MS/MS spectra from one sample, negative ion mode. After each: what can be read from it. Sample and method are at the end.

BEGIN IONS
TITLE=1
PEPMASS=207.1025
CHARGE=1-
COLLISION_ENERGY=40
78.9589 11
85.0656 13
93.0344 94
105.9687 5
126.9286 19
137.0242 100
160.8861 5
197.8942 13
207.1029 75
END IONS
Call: Likely formula C12H16O3 ([M-H]-, ion C12H15O3-). Class: Benzene and substituted derivatives. It comes off at 19.8 min.
Ranked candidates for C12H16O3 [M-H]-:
- Isoamyl salicylate, CC(C)CCOC(=O)c1ccccc1O: 36%
- Amyl salicylate, CCCCCOC(=O)c1ccccc1O: 21%
- 2-methylbutyl 2-hydroxybenzoate, CCC(C)COC(=O)c1ccccc1O: 4%
- something else: 39%
Peaks:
- m/z 85.0656 C5H9O-
- m/z 93.0344 C6H5O-
- m/z 137.0242 C7H5O3- loss of C5H10
- m/z 207.1029 C12H15O3- precursor

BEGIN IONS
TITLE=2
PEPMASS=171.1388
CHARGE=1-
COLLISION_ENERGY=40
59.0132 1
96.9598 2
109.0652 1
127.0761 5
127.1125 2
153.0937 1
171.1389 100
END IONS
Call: Likely formula C10H20O2 ([M-H]-, ion C10H19O2-). It comes off at 19.8 min.
Peaks:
- m/z 59.0132 C2H3O2-
- m/z 109.0652 C7H9O- loss of C3H10O
- m/z 127.0761 C7H11O2- loss of C3H8
- m/z 127.1125 C8H15O- loss of C2H4O
- m/z 171.1389 C10H19O2- precursor

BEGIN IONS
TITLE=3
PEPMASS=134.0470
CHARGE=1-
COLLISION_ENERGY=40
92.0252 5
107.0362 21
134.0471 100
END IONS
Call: The ion is C5H4N5-. It comes off at 19.8 min.
Peaks:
- m/z 92.0252 C4H2N3- loss of CH2N2
- m/z 107.0362 C4H3N4- loss of HCN
- m/z 134.0471 C5H4N5- precursor

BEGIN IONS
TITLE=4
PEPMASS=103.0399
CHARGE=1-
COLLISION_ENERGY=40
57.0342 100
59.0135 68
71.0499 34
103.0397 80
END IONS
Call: The ion is C4H7O3-. It comes off at 19.8 min.
Peaks:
- m/z 57.0342 C3H5O- loss of CH2O2
- m/z 59.0135 C2H3O2- loss of C2H4O
- m/z 103.0397 C4H7O3- precursor

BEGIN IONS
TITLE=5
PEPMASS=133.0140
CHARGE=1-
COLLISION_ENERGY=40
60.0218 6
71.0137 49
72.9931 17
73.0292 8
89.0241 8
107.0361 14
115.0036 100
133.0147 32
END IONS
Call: The ion is C4H5O5-. It comes off at 19.9 min.
Peaks:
- m/z 71.0137 C3H3O2- loss of CH2O3
- m/z 72.9931 C2HO3- loss of C2H4O2
- m/z 89.0241 C3H5O3- loss of CO2
- m/z 115.0036 C4H3O4- loss of H2O
- m/z 133.0147 C4H5O5- precursor

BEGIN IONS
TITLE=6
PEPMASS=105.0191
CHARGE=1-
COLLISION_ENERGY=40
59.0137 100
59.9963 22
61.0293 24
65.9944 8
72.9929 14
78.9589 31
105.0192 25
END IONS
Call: The ion is C3H5O4-. It comes off at 19.9 min.
Peaks:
- m/z 59.0137 C2H3O2- loss of CH2O2
- m/z 61.0293 C2H5O2- loss of CO2
- m/z 72.9929 C2HO3- loss of CH4O
- m/z 105.0192 C3H5O4- precursor

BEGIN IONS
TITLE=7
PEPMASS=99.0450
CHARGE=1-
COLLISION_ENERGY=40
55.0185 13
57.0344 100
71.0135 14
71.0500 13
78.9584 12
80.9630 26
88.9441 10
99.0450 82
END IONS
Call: Likely formula C5H8O2 ([M-H]-, ion C5H7O2-). It comes off at 19.9 min.
Ranked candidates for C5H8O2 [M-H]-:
- penta-1,4-diene-2,4-diol, C=C(O)CC(=C)O: 30%
- something else: 70%
Peaks:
- m/z 55.0185 C3H3O- loss of C2H4O
- m/z 57.0344 C3H5O- loss of C2H2O
- m/z 71.0135 C3H3O2- loss of C2H4
- m/z 71.0500 C4H7O- loss of CO
- m/z 99.0450 C5H7O2- precursor

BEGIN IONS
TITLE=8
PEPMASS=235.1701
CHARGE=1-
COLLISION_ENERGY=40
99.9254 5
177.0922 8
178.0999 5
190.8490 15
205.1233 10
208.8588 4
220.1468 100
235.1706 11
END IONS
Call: Likely formula C15H24O2 ([M-H]-, ion C15H23O2-). Class: Phenols. It comes off at 19.9 min.
Ranked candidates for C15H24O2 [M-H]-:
- 2,6-di-tert-butyl-4-methoxyphenol, COc1cc(C(C)(C)C)c(O)c(C(C)(C)C)c1: 31%
- 2,5-Di-tert-butyl-4-methoxyphenol, COc1cc(C(C)(C)C)c(O)cc1C(C)(C)C: 16%
- something else: 53%
Peaks:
- m/z 177.0922 C11H13O2- loss of C4H10
- m/z 205.1233 C13H17O2- loss of C2H6
- m/z 220.1468 C14H20O2-•
- m/z 235.1706 C15H23O2- precursor

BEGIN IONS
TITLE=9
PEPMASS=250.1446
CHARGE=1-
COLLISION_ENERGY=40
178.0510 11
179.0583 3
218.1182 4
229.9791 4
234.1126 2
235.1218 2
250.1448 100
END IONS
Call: Likely formula C14H21NO3 ([M-H]-, ion C14H20NO3-). It comes off at 19.9 min.
Peaks:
- m/z 178.0510 C9H8NO3- loss of C5H12
- m/z 179.0583 C9H9NO3-•
- m/z 218.1182 C13H16NO2- loss of CH4O
- m/z 234.1126 C13H16NO3- loss of CH4
- m/z 235.1218 C13H17NO3-•
- m/z 250.1448 C14H20NO3- precursor

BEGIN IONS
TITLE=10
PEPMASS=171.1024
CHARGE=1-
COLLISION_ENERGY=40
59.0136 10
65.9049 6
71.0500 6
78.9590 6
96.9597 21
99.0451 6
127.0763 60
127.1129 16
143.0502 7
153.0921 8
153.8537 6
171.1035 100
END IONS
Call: The ion is C9H15O3-. It comes off at 19.9 min.
Peaks:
- m/z 59.0136 C2H3O2-
- m/z 71.0500 C4H7O-
- m/z 99.0451 C5H7O2- loss of C4H8O
- m/z 127.0763 C7H11O2- loss of C2H4O
- m/z 127.1129 C8H15O- loss of CO2
- m/z 153.0921 C9H13O2- loss of H2O
- m/z 171.1035 C9H15O3- precursor

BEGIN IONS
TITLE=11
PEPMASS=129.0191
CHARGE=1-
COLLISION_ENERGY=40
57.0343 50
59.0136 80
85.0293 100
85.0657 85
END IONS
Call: The ion is C5H5O4-. It comes off at 19.9 min.
Peaks:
- m/z 57.0343 C3H5O- loss of C2O3
- m/z 59.0136 C2H3O2- loss of C3H2O2
- m/z 85.0293 C4H5O2- loss of CO2

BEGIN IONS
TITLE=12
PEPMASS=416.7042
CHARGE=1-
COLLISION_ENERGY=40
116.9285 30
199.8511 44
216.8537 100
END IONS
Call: Not annotated. It comes off at 19.9 min.

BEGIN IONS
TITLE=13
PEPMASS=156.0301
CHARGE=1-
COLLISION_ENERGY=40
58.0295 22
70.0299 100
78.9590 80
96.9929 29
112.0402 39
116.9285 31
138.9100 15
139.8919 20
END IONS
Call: The ion is C6H6NO4-. It comes off at 20.0 min.
Peaks:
- m/z 58.0295 C2H4NO- loss of C4H2O3
- m/z 70.0299 C3H4NO- loss of C3H2O3
- m/z 96.9929 C4HO3- loss of C2H5NO
- m/z 112.0402 C5H6NO2- loss of CO2

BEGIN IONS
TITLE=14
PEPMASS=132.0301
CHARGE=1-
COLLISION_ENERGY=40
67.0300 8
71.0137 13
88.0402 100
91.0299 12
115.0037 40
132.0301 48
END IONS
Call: The ion is C4H6NO4-. Class: Carboxylic acids and derivatives. It comes off at 20.0 min.
Peaks:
- m/z 71.0137 C3H3O2- loss of CH3NO2
- m/z 88.0402 C3H6NO2- loss of CO2
- m/z 115.0037 C4H3O4- loss of NH3
- m/z 132.0301 C4H6NO4- precursor

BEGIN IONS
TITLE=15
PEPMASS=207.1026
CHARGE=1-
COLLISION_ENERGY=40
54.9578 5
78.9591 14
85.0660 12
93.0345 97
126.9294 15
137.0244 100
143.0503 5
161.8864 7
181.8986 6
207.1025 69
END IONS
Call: Likely formula C12H16O3 ([M-H]-, ion C12H15O3-). Class: Benzene and substituted derivatives. It comes off at 20.0 min.
Ranked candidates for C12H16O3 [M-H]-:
- Isoamyl salicylate, CC(C)CCOC(=O)c1ccccc1O: 35%
- Amyl salicylate, CCCCCOC(=O)c1ccccc1O: 21%
- 2-methylbutyl 2-hydroxybenzoate, CCC(C)COC(=O)c1ccccc1O: 4%
- something else: 40%
Peaks:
- m/z 85.0660 C5H9O-
- m/z 93.0345 C6H5O-
- m/z 137.0244 C7H5O3- loss of C5H10
- m/z 143.0503 C10H7O- loss of C2H8O2
- m/z 207.1025 C12H15O3- precursor

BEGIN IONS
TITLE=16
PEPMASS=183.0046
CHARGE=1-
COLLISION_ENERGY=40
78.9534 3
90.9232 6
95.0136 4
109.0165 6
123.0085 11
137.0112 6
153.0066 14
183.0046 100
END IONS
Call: 2,4-Dinitrophenol, C6H4N2O5, [M-H]-, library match (level 2). SMILES O=[N+]([O-])c1ccc(O)c([N+](=O)[O-])c1. Class: Benzenoids > Phenols. It comes off at 20.0 min.
Peaks:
- m/z 95.0136 C5H3O2- loss of CN2O3
- m/z 109.0165 C5H3NO2-•
- m/z 183.0046 C6H3N2O5- precursor

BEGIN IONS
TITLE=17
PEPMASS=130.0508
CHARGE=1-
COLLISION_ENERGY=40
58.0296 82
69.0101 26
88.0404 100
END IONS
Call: The ion is C5H8NO3-. Class: Carboxylic acids and derivatives. It comes off at 20.0 min.
Peaks:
- m/z 58.0296 C2H4NO- loss of C3H4O2
- m/z 88.0404 C3H6NO2- loss of C2H2O

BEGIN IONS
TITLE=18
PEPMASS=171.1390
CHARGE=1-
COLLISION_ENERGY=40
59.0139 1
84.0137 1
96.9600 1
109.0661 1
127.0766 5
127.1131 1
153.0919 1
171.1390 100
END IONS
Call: Likely formula C10H20O2 ([M-H]-, ion C10H19O2-). It comes off at 20.0 min.
Peaks:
- m/z 59.0139 C2H3O2-
- m/z 109.0661 C7H9O- loss of C3H10O
- m/z 127.0766 C7H11O2- loss of C3H8
- m/z 127.1131 C8H15O- loss of C2H4O
- m/z 171.1390 C10H19O2- precursor

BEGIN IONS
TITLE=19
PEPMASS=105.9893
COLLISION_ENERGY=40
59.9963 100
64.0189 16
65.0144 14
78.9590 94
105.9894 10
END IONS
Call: No confident match or formula. It comes off at 20.0 min.

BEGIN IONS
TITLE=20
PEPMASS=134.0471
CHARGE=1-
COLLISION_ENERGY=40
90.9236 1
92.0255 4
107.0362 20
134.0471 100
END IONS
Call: The ion is C5H4N5-. It comes off at 20.0 min.
Peaks:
- m/z 92.0255 C4H2N3- loss of CH2N2
- m/z 107.0362 C4H3N4- loss of HCN
- m/z 134.0471 C5H4N5- precursor

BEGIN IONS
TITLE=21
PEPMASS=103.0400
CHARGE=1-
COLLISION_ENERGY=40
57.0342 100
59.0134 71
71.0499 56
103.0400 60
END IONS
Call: The ion is C4H7O3-. It comes off at 20.0 min.
Peaks:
- m/z 57.0342 C3H5O- loss of CH2O2
- m/z 59.0134 C2H3O2- loss of C2H4O
- m/z 103.0400 C4H7O3- precursor

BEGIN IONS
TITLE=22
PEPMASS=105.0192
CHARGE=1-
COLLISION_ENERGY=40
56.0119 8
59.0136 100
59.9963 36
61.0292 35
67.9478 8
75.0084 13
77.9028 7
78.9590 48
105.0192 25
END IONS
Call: The ion is C3H5O4-. It comes off at 20.1 min.
Peaks:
- m/z 59.0136 C2H3O2- loss of CH2O2
- m/z 61.0292 C2H5O2- loss of CO2
- m/z 75.0084 C2H3O3- loss of CH2O
- m/z 105.0192 C3H5O4- precursor

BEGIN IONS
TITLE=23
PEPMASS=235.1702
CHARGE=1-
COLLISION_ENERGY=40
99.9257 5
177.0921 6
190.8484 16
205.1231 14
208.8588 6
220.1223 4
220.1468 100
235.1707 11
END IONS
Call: Likely formula C15H24O2 ([M-H]-, ion C15H23O2-). Class: Phenols. It comes off at 20.1 min.
Ranked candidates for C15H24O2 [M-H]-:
- 2,6-di-tert-butyl-4-methoxyphenol, COc1cc(C(C)(C)C)c(O)c(C(C)(C)C)c1: 31%
- 2,5-Di-tert-butyl-4-methoxyphenol, COc1cc(C(C)(C)C)c(O)cc1C(C)(C)C: 16%
- something else: 53%
Peaks:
- m/z 177.0921 C11H13O2- loss of C4H10
- m/z 205.1231 C13H17O2- loss of C2H6
- m/z 220.1468 C14H20O2-•
- m/z 235.1707 C15H23O2- precursor

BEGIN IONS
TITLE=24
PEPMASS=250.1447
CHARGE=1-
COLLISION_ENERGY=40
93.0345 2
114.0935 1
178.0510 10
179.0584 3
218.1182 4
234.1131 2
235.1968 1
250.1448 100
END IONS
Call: Likely formula C14H21NO3 ([M-H]-, ion C14H20NO3-). It comes off at 20.1 min.
Peaks:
- m/z 93.0345 C6H5O-
- m/z 178.0510 C9H8NO3- loss of C5H12
- m/z 179.0584 C9H9NO3-•
- m/z 218.1182 C13H16NO2- loss of CH4O
- m/z 234.1131 C13H16NO3- loss of CH4
- m/z 250.1448 C14H20NO3- precursor

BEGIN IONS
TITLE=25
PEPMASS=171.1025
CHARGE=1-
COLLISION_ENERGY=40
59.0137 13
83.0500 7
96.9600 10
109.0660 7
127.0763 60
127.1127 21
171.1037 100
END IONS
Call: The ion is C9H15O3-. It comes off at 20.1 min.
Peaks:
- m/z 59.0137 C2H3O2-
- m/z 83.0500 C5H7O- loss of C4H8O2
- m/z 109.0660 C7H9O- loss of C2H6O2
- m/z 127.0763 C7H11O2- loss of C2H4O
- m/z 127.1127 C8H15O- loss of CO2
- m/z 171.1037 C9H15O3- precursor

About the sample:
Instrument: Thermo Q Exactive HF-X Orbitrap
Study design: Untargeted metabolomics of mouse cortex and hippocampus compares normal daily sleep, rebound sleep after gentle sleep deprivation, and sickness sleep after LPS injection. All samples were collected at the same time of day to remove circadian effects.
Method: data-dependent MS/MS, negative mode
Run type: pooled QC
Sample metadata: material: Brain; chromatography: HILIC; SeQuant ZIC- pHILIC (150 x 2.1mm,5um)
Data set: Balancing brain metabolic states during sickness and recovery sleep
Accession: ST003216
